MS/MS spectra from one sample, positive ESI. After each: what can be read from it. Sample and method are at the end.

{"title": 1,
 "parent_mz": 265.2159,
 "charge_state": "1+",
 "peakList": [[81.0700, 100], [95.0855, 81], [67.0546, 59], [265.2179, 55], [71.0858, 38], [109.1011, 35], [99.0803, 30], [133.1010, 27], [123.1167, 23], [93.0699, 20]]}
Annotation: Lipid FA 17:2;O (C17H30O3, [M+H-H2O]+), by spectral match. Class: fatty acid. Elutes at 360 s.
Peak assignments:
  67.0546: C5H7+
  71.0858: C5H11+
  81.0700: C6H9+
  93.0699: C7H9+
  95.0855: C7H11+
  99.0803: C6H11O+
  109.1011: C8H13+
  123.1167: C9H15+
  133.1010: C10H13+
  265.2179: precursor

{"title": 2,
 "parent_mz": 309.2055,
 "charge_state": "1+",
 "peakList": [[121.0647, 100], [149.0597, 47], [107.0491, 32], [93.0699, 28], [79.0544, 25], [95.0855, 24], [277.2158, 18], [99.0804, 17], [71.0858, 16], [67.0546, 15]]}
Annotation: Ion formula probably C18H29O4+. Another ion of the same compound would help confirm this. Elutes at 377 s.
Peak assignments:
  67.0546: C5H7+
  71.0858: C5H11+
  79.0544: C6H7+
  93.0699: C7H9+
  95.0855: C7H11+
  99.0804: C6H11O+
  107.0491: C7H7O+
  121.0647: C8H9O+
  149.0597: C9H9O2+

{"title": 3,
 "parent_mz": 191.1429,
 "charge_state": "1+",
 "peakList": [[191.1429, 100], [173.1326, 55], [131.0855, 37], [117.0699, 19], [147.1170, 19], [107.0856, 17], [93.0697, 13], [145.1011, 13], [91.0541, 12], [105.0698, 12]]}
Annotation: Level 3: related to the [M+H]+ ion of b-Caryophyllene oxide, C=C1CCC2OC2(C)CCC2C1CC2(C)C, with -C2H6 (-30.0470 Da). 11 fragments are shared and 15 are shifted. Ion C13H19O+, neutral C13H18O. The formula is firmer than the structure. Elutes at 378 s.
Peak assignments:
  91.0541: C7H7+
  93.0697: C7H9+
  105.0698: C8H9+
  107.0856: C8H11+
  117.0699: C9H9+
  131.0855: C10H11+
  145.1011: C11H13+
  147.1170: C11H15+
  173.1326: C13H17+
  191.1429: precursor

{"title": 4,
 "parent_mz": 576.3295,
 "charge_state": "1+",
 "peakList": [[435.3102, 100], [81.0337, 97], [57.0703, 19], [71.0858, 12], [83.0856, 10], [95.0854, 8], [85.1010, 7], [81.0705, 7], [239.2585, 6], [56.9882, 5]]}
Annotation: Ion formula C28H51NO9P+; adduct and structure open. Likely class: Glycerophospholipids. Elutes at 387 s.
Peak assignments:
  57.0703: C4H9+
  71.0858: C5H11+
  81.0337: C5H5O+
  81.0705: C6H9+
  83.0856: C6H11+
  85.1010: C6H13+
  95.0854: C7H11+
  435.3102: C26H43O5+

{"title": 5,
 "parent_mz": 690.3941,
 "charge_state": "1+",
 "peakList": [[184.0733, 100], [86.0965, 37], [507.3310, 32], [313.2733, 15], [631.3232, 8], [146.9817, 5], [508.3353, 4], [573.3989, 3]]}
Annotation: Ion formula C32H62NNaO11P+; adduct and structure open. Likely class: Glycerophospholipids. Elutes at 389 s.
Peak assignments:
  86.0965: C5H12N+
  146.9817: C2H5NaO4P+
  313.2733: C19H37O3+
  631.3232: C29H53NaO11P+

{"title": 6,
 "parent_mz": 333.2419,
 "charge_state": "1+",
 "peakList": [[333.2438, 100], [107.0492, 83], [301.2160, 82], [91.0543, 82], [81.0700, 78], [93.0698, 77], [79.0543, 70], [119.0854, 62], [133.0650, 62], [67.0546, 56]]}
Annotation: Ion formula C21H33O3+; adduct and structure open. Elutes at 392 s.
Peak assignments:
  67.0546: C5H7+
  79.0543: C6H7+
  81.0700: C6H9+
  91.0543: C7H7+
  93.0698: C7H9+
  107.0492: C7H7O+
  119.0854: C9H11+
  133.0650: C9H9O+
  301.2160: C20H29O2+
  333.2438: precursor

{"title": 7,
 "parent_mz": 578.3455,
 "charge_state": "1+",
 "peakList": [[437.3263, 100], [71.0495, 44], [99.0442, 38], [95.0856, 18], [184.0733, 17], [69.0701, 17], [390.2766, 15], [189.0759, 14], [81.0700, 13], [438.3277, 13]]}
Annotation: Ion formula C28H53NO9P+; adduct and structure open. Likely class: Glycerophospholipids. Elutes at 400 s.
Peak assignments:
  69.0701: C5H9+
  71.0495: C4H7O+
  81.0700: C6H9+
  95.0856: C7H11+
  99.0442: C5H7O2+
  184.0733: C5H15NO4P+
  189.0759: C8H13O5+
  390.2766: C20H41NO4P+
  437.3263: C26H45O5+

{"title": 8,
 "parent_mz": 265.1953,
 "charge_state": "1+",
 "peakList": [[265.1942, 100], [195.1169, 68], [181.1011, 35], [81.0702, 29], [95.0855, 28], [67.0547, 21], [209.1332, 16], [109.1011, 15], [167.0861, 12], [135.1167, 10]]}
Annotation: Ion formula C20H25+; adduct and structure open. Elutes at 406 s.
Peak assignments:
  67.0547: C5H7+
  81.0702: C6H9+
  95.0855: C7H11+
  109.1011: C8H13+
  135.1167: C10H15+
  167.0861: C13H11+
  181.1011: C14H13+
  195.1169: C15H15+
  209.1332: C16H17+
  265.1942: precursor

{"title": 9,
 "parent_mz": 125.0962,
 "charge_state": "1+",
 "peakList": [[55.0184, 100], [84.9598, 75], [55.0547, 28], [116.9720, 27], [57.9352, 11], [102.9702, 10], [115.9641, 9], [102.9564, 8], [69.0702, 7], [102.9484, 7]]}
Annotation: Ion formula C8H13O+; adduct and structure open. Elutes at 428 s.
Peak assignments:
  55.0184: C3H3O+
  55.0547: C4H7+
  69.0702: C5H9+

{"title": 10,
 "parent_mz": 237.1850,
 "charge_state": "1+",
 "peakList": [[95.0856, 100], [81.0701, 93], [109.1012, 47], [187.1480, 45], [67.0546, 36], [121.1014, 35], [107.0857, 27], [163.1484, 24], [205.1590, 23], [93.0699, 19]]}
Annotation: Ion formula C15H25O2+; adduct and structure open. Elutes at 436 s.
Peak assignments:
  67.0546: C5H7+
  81.0701: C6H9+
  93.0699: C7H9+
  95.0856: C7H11+
  107.0857: C8H11+
  109.1012: C8H13+
  121.1014: C9H13+
  163.1484: C12H19+
  187.1480: C14H19+
  205.1590: C14H21O+

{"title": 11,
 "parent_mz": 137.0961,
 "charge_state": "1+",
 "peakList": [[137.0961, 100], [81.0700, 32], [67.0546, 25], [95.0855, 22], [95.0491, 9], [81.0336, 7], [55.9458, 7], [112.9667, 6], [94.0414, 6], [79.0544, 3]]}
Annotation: Ion formula C9H13O+; adduct and structure open. Elutes at 446 s.
Peak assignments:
  67.0546: C5H7+
  79.0544: C6H7+
  81.0336: C5H5O+
  81.0700: C6H9+
  94.0414: C6H6O+•
  95.0491: C6H7O+
  95.0855: C7H11+
  137.0961: precursor

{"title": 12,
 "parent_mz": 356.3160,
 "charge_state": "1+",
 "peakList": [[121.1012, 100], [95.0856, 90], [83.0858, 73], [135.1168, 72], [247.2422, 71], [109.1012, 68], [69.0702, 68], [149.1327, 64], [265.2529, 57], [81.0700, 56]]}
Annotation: Ion C21H42NO3+, likely [M+NH4]+ of C21H38O3; structure open. Elutes at 470 s.
Possible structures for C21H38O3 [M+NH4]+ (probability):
  Glycidyl oleate, CCCCCCCCC=CCCCCCCCC(=O)OCC1CO1: 0.49
  not listed: 0.51
Peak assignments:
  69.0702: C5H9+
  81.0700: C6H9+
  83.0858: C6H11+
  95.0856: C7H11+
  109.1012: C8H13+
  121.1012: C9H13+
  135.1168: C10H15+
  149.1327: C11H17+
  247.2422: C18H31+
  265.2529: C18H33O+

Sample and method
Organism or sample type: Mus musculus
Mass spectrometer: Q Exactive
Sex: female
Method: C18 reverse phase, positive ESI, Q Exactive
Extract: methanol-water (1:1)
Dataset: ABX 3D Mouse Plates 17-21
Tags: Antibiotics, mouse models
Repository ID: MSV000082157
